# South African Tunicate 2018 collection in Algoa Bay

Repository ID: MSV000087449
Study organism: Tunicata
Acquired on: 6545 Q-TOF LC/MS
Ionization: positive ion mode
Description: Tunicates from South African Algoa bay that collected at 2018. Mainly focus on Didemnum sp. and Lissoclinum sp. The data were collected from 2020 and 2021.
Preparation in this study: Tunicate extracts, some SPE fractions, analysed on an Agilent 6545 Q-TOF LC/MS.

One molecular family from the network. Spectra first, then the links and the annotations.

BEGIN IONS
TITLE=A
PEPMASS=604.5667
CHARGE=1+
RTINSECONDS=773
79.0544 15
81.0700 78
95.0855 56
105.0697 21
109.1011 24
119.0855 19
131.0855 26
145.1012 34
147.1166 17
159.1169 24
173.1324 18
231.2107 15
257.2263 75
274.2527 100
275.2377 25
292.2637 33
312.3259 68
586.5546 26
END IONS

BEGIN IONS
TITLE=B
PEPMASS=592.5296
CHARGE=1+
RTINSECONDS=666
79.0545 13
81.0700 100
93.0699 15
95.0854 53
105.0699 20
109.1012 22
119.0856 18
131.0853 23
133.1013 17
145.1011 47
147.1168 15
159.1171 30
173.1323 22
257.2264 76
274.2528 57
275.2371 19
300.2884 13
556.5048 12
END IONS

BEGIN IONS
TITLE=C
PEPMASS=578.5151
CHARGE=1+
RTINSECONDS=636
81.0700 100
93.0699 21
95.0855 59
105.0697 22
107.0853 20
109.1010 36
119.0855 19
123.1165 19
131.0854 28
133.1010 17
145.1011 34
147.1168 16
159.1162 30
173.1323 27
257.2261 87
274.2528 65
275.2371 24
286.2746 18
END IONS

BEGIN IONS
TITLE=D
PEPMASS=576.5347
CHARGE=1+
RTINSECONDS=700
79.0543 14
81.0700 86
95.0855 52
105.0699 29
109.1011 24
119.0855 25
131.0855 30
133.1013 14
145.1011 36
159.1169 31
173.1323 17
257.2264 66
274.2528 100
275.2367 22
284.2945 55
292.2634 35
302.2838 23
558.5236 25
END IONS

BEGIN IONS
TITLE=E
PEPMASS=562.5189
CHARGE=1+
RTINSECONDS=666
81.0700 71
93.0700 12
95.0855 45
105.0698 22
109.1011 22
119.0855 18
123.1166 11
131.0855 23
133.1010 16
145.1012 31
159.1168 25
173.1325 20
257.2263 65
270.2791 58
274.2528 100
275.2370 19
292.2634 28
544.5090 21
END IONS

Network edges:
D = E +CH2 (14.0157)
A = D +C2H4 (28.0320)
B = D +O (15.9949)
C = D +O -CH2 (1.9804)

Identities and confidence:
D: Main product ions: 284.2945 C18H38NO+, 274.2528 C19H32N+, 257.2264 C19H29+, 145.1011 C11H13+, 95.0855 C7H11+, 81.0700 C6H9+. C37H70NO3+; most likely C37H69NO3 as [M+H]+. No structure assigned. Class: Sphingolipids.
E: Fragments: 274.2528 C19H32N+, 270.2791 C17H36NO+, 257.2263 C19H29+, 145.1012 C11H13+, 95.0855 C7H11+, 81.0700 C6H9+. Lipid Cer 36:3;O2 (C36H67NO3, [M+H]+); chains and positions are not fixed.
A: Ion C39H74NO3+; neutral C39H73NO3, RDBE 4; structure open.
B: The ion is C37H70NO4+.
C: Formula only (level 4): ion C36H68NO4+; adduct uncertain.
